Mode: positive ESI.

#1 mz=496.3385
* 184.073=100 [C5H15NO4P+]
* 496.341=59 [C24H51NO7P+ precursor]
* 104.107=23 [C5H14NO+]
* 125.001=16 [C2H6O4P+]
* 185.079=12
* 393.816=9
* 359.880=7
* 448.838=6
* 478.331=5 [C24H49NO6P+]
* 240.094=5
* 399.364=5
* 418.225=5
* 166.065=5
* 448.348=5
* 313.280=4
* 359.344=4
* 384.811=4
* 421.170=4
* 486.809=4
* 314.270=4 [C18H36NO3+]
* 334.814=4
* 429.463=4
Level 3: LPC 16:0 | C24H50NO7P | [M+H]+. Elutes at 6.7 min.

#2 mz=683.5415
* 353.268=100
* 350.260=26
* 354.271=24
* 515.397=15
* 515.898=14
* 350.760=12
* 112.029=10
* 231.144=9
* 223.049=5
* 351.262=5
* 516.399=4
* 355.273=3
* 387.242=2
Composition C38H76NaO8+; not identified further. Elutes at 9.0 min.

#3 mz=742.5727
* 415.236=100
* 313.207=95
* 331.216=72
* 295.195=68
* 184.073=53 [C5H15NO4P+]
* 699.509=44
* 369.233=22
* 314.204=22
* 416.239=20
* 387.244=18
* 433.252=17
* 700.508=14
* 742.576=13 [C42H81NO7P+ precursor]
* 413.264=12 [C19H42O7P+]
* 296.196=10
* 579.438=10 [C31H64O7P+]
* 701.523=9
* 332.220=9
* 527.873=8
* 626.490=8 [C36H69NO5P+]
* 607.459=8
* 350.220=7
ether phosphatidylcholine; PC O-34:3; C42H80NO7P; [M+H]+. Elutes at 9.2 min.

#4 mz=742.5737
* 184.074=100
* 742.569=25 [C42H81NO7P+ precursor]
* 125.001=12 [C2H6O4P+]
* 605.553=10 [C39H73O4+]
* 185.080=9
* 603.540=9 [C39H71O4+]
* 186.083=5
* 453.266=5
* 480.337=5
* 277.037=5
* 549.532=5
* 265.242=5
* 606.548=4 [C38H72NO4+]
[M+H]+ of PC O-34:3, C42H80NO7P (rule-based lipid annotation). Elutes at 9.7 min.

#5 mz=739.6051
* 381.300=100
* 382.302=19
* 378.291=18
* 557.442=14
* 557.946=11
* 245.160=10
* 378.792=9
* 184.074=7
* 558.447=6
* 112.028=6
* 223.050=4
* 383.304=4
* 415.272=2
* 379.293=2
Composition C42H84NaO8+; not identified further. Elutes at 10.0 min.

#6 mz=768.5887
* 184.074=100
* 768.594=36 [C44H83NO7P+ precursor]
* 764.573=17
* 766.568=17
* 730.488=17
* 730.973=15
* 731.452=13
* 407.314=10 [C25H43O4+]
* 765.555=9
* 738.703=8
* 307.342=8
* 430.877=8
* 766.509=8
* 470.291=8
* 711.526=6
* 146.976=6
* 731.960=6
* 164.002=6
* 124.999=5 [C2H6O4P+]
* 765.640=5
* 631.555=5
[M+H]+ of PC O-36:4, C44H82NO7P (rule-based lipid annotation). Elutes at 10.3 min.

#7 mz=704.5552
* 184.073=100 [C5H15NO4P+]
* 704.554=57 [C39H79NO7P+ precursor]
* 339.289=24 [C21H39O3+]
* 185.076=17
* 365.267=17 [C22H37O4+]
* 554.379=13
* 701.533=13
* 340.299=12 [C24H38N+]
* 364.265=11
* 620.733=10
* 561.522=9
* 177.109=8
* 702.546=8
* 279.256=7
* 156.860=7
* 172.116=7
* 273.141=7
* 663.126=7
* 551.495=7
* 341.298=6
* 701.640=6
* 329.239=5
Lipid: PC O-31:1 (C39H78NO7P, [M+H]+). Elutes at 10.7 min.

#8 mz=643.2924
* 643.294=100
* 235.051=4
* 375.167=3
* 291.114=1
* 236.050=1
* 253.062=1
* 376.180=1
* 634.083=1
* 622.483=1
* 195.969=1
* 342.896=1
Ion C33H50NaO7P2+, likely [M+Na]+ of C33H50O7P2; structure open. Another ion of the same compound would help confirm this. Elutes at 11.0 min.

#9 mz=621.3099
* 621.308=100 [C33H51O7P2+ precursor]
* 223.052=88
* 565.245=42 [C29H43O7P2+]
* 279.114=39
* 335.177=31
* 509.185=25 [C25H35O7P2+]
* 271.205=23 [C19H27O+]
* 453.124=22 [C21H27O7P2+]
* 566.249=20
* 241.066=17
* 215.142=17 [C15H19O+]
* 510.192=14
* 175.018=13
* 397.058=13 [C17H19O7P2+]
* 224.055=12
* 297.129=12
* 147.018=11
* 205.042=9
* 147.119=9 [C11H15+]
* 243.173=9 [C17H23O+]
* 295.049=8
* 454.137=8
Ion C33H51O7P2+, likely [M+H]+ of C33H50O7P2; structure open. Elutes at 11.0 min.
Candidates for C33H50O7P2 [M+H]+, with the chance of each: 45% CC(C)(C)c1ccc(OP2OCC3(CO2)COP(=O)(Oc2ccc(C(C)(C)C)cc2C(C)(C)C)OC3)c(C(C)(C)C)c1; 55% none of these

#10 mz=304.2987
* 212.237=100 [C14H30N+]
* 91.056=69 [C7H7+]
* 129.071=41
* 158.978=34
Composition C21H38N+; not identified further. Class: Benzene and substituted derivatives. Elutes at 11.3 min.

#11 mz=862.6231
* 264.269=100 [C18H34N+]
* 520.508=54 [C34H66NO2+]
* 844.610=29
* 282.281=23 [C18H36NO+]
* 521.513=23
* 265.273=22
* 538.517=17 [C34H68NO3+]
* 862.623=14 [C46H88NO13+ precursor]
* 845.618=12
* 252.266=11 [C17H34N+]
* 539.524=8
* 502.496=7 [C34H64NO+]
* 283.287=5
* 266.277=5
* 522.506=4
* 846.623=4
* 504.508=4
* 490.494=4
* 256.265=3 [C16H34NO+]
* 700.566=3
* 847.633=3
* 682.556=3
[M+H]+ of Hex2Cer 18:1;O2/16:0, C46H87NO13; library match, given at the level the spectrum supports. Compound class: dihexosylceramide. Elutes at 11.5 min.

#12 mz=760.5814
* 184.073=100 [C5H15NO4P+]
* 146.976=12
* 757.579=12
* 689.141=11
* 758.556=11
* 185.067=11
* 666.690=10
* 579.777=9
* 288.925=8
* 82.904=8
* 375.050=8
* 464.371=8
* 478.332=6 [C24H49NO6P+]
* 479.330=5
* 708.335=5
[M+H]+ of PC 34:1, C42H82NO8P (rule-based lipid annotation). Elutes at 12.7 min.

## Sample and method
MS platform: maXis
Preparation in this study: Tooth scrapings extracted with 2:1:1 methanol-acetonitrile-water, sonicated, dried, redissolved in 80% methanol; UPLC Kinetex C18, maXis Q-TOF, positive ESI, m/z 50-2000, data-dependent MS/MS.
Clinical group: chronic periodontitis
Time: baseline (visit 1)
Method: C18 reversed-phase UPLC, maXis Q-TOF, positive ESI
Project: Periodontitis
Keywords: periodontitis
